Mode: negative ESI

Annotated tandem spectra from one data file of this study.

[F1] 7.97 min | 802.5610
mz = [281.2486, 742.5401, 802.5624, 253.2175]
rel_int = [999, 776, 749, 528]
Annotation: C43H81NO10P-; most likely C42H80NO8P as [M+HCOO]-. No structure assigned. Likely class: Glycerophospholipids.
Peak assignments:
  253.2175 = C16H29O2-
  281.2486 = C18H33O2-
  742.5401 = C41H77NO8P-
  802.5624 = precursor

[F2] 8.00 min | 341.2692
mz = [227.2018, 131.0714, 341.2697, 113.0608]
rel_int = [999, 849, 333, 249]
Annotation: Ion formula C20H37O4-; adduct and structure open. Likely class: Fatty Acyls.
Peak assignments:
  113.0608 = C6H9O2-
  131.0714 = C6H11O3-
  227.2018 = C14H27O2-
  341.2697 = precursor

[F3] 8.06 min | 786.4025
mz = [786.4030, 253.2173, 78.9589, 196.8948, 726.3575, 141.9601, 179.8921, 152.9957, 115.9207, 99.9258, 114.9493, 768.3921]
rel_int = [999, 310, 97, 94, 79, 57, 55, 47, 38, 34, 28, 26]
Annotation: Unassigned.

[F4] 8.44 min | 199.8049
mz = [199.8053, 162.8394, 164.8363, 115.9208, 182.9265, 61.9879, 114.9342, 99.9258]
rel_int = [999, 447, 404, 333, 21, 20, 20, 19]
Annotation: Unassigned.

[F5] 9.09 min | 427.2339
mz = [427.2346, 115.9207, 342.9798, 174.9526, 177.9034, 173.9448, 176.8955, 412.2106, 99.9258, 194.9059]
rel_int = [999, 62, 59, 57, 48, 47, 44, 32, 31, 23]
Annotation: No annotation.

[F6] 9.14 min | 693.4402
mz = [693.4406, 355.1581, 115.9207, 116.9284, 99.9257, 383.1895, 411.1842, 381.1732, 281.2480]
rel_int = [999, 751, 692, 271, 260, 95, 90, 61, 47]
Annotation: Unassigned.

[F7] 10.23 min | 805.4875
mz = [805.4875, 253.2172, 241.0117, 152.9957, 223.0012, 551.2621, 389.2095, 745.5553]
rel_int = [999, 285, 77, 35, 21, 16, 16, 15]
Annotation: Level 3: PI 16:1_16:1 | C41H75O13P | [M-H]-.
Peak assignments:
  152.9957 = C3H6O5P-
  223.0012 = C6H8O7P-
  241.0117 = C6H10O8P-
  253.2172 = C16H29O2-
  389.2095 = C19H34O6P-
  551.2621 = C25H44O11P-
  805.4875 = precursor

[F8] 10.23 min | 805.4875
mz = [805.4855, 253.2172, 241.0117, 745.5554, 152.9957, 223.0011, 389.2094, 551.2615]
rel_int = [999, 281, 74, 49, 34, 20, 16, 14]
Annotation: phosphatidylinositol; PI 16:1_16:1; C41H75O13P; [M-H]-.
Peak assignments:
  152.9957 = C3H6O5P-
  223.0011 = C6H8O7P-
  241.0117 = C6H10O8P-
  253.2172 = C16H29O2-
  389.2094 = C19H34O6P-
  551.2615 = C25H44O11P-
  805.4855 = precursor

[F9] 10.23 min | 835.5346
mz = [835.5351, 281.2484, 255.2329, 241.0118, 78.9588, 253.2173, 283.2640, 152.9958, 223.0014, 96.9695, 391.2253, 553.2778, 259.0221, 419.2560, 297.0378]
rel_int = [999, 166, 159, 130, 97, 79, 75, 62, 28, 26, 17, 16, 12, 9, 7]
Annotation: Fragments are those of a phosphatidylinositol. Mass fits PI 34:1, C43H81O13P, as [M-H]-. Sum composition; the individual chains are not resolved.
Peak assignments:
  78.9588 = O3P-
  96.9695 = H2O4P-
  152.9958 = C3H6O5P-
  223.0014 = C6H8O7P-
  241.0118 = C6H10O8P-
  253.2173 = C16H29O2-
  255.2329 = C16H31O2-
  259.0221 = C6H12O9P-
  281.2484 = C18H33O2-
  283.2640 = C18H35O2-
  297.0378 = C9H14O9P-
  391.2253 = C19H36O6P-
  419.2560 = C21H40O6P-
  553.2778 = C25H46O11P-
  835.5351 = precursor

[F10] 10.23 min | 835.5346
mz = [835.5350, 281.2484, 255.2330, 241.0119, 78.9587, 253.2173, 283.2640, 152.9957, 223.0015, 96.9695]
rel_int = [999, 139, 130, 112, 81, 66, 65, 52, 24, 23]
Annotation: Lipid: PI 34:1 (C43H81O13P, [M-H]-).
Peak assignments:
  78.9587 = O3P-
  96.9695 = H2O4P-
  152.9957 = C3H6O5P-
  223.0015 = C6H8O7P-
  241.0119 = C6H10O8P-
  253.2173 = C16H29O2-
  255.2330 = C16H31O2-
  281.2484 = C18H33O2-
  283.2640 = C18H35O2-
  835.5350 = precursor

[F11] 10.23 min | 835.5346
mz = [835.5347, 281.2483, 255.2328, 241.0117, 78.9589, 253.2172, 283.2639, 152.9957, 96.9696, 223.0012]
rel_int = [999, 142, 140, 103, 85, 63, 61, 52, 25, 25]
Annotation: Fragments are those of a phosphatidylinositol. Mass fits PI 34:1, C43H81O13P, as [M-H]-. Sum composition; the individual chains are not resolved.
Peak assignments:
  78.9589 = O3P-
  96.9696 = H2O4P-
  152.9957 = C3H6O5P-
  223.0012 = C6H8O7P-
  241.0117 = C6H10O8P-
  253.2172 = C16H29O2-
  255.2328 = C16H31O2-
  281.2483 = C18H33O2-
  283.2639 = C18H35O2-
  835.5347 = precursor

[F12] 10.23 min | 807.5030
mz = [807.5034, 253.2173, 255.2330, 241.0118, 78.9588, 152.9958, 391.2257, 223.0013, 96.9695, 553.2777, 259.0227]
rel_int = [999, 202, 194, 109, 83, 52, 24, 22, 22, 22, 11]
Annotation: phosphatidylinositol; PI 16:0_16:1; C41H77O13P; [M-H]-.
Peak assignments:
  78.9588 = O3P-
  96.9695 = H2O4P-
  152.9958 = C3H6O5P-
  223.0013 = C6H8O7P-
  241.0118 = C6H10O8P-
  253.2173 = C16H29O2-
  255.2330 = C16H31O2-
  259.0227 = C6H12O9P-
  391.2257 = C19H36O6P-
  553.2777 = C25H46O11P-
  807.5034 = precursor

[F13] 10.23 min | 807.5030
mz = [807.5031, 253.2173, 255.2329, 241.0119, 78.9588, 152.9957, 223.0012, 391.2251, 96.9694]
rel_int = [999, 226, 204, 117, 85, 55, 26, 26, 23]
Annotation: PI 16:0_16:1, C41H77O13P, [M-H]-; phosphatidylinositol by its class-specific fragments.
Peak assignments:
  78.9588 = O3P-
  96.9694 = H2O4P-
  152.9957 = C3H6O5P-
  223.0012 = C6H8O7P-
  241.0119 = C6H10O8P-
  253.2173 = C16H29O2-
  255.2329 = C16H31O2-
  391.2251 = C19H36O6P-
  807.5031 = precursor

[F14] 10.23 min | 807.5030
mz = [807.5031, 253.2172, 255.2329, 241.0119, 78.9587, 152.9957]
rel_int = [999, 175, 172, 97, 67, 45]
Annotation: Level 3: PI 16:0_16:1 | C41H77O13P | [M-H]-. Chain lengths come from the fragments; sn-positions and double-bond positions are open.
Peak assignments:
  78.9587 = O3P-
  152.9957 = C3H6O5P-
  241.0119 = C6H10O8P-
  253.2172 = C16H29O2-
  255.2329 = C16H31O2-
  807.5031 = precursor

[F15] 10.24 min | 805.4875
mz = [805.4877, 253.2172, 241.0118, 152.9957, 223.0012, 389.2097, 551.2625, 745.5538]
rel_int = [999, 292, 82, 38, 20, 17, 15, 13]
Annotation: PI 16:1_16:1, C41H75O13P, [M-H]-; phosphatidylinositol by its class-specific fragments.
Peak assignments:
  152.9957 = C3H6O5P-
  223.0012 = C6H8O7P-
  241.0118 = C6H10O8P-
  253.2172 = C16H29O2-
  389.2097 = C19H34O6P-
  551.2625 = C25H44O11P-
  805.4877 = precursor

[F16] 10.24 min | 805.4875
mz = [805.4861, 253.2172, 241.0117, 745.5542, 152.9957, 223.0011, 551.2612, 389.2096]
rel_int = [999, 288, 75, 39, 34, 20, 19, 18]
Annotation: Fragments are those of a phosphatidylinositol. Mass fits PI 16:1_16:1, C41H75O13P, as [M-H]-.
Peak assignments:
  152.9957 = C3H6O5P-
  223.0011 = C6H8O7P-
  241.0117 = C6H10O8P-
  253.2172 = C16H29O2-
  389.2096 = C19H34O6P-
  551.2612 = C25H44O11P-
  805.4861 = precursor

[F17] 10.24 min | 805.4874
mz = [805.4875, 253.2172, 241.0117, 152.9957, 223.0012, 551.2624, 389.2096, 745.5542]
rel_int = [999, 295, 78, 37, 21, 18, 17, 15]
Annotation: PI 16:1_16:1, C41H75O13P, [M-H]-; phosphatidylinositol by its class-specific fragments. Double-bond positions are not determined.
Peak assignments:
  152.9957 = C3H6O5P-
  223.0012 = C6H8O7P-
  241.0117 = C6H10O8P-
  253.2172 = C16H29O2-
  389.2096 = C19H34O6P-
  551.2624 = C25H44O11P-
  805.4875 = precursor

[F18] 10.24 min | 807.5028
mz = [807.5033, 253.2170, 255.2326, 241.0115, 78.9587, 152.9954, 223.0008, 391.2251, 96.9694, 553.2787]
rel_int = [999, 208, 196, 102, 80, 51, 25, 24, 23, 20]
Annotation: Head-group and chain ions give phosphatidylinositol: PI 16:0_16:1, C41H77O13P, [M-H]-. Double-bond positions are not determined.
Peak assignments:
  78.9587 = O3P-
  96.9694 = H2O4P-
  152.9954 = C3H6O5P-
  223.0008 = C6H8O7P-
  241.0115 = C6H10O8P-
  253.2170 = C16H29O2-
  255.2326 = C16H31O2-
  391.2251 = C19H36O6P-
  553.2787 = C25H46O11P-
  807.5033 = precursor

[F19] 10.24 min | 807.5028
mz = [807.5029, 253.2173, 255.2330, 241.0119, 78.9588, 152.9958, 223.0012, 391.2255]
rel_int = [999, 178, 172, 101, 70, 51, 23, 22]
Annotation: Lipid: PI 16:0_16:1 (C41H77O13P, [M-H]-). Double-bond positions are not determined.
Peak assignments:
  78.9588 = O3P-
  152.9958 = C3H6O5P-
  223.0012 = C6H8O7P-
  241.0119 = C6H10O8P-
  253.2173 = C16H29O2-
  255.2330 = C16H31O2-
  391.2255 = C19H36O6P-
  807.5029 = precursor

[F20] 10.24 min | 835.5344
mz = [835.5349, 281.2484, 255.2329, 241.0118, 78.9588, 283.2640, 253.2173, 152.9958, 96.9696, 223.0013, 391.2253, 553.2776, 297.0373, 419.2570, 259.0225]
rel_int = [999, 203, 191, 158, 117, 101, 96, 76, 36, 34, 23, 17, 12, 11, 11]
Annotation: Level 3: PI 34:1 | C43H81O13P | [M-H]-.
Peak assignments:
  78.9588 = O3P-
  96.9696 = H2O4P-
  152.9958 = C3H6O5P-
  223.0013 = C6H8O7P-
  241.0118 = C6H10O8P-
  253.2173 = C16H29O2-
  255.2329 = C16H31O2-
  259.0225 = C6H12O9P-
  281.2484 = C18H33O2-
  283.2640 = C18H35O2-
  297.0373 = C9H14O9P-
  391.2253 = C19H36O6P-
  419.2570 = C21H40O6P-
  553.2776 = C25H46O11P-
  835.5349 = precursor
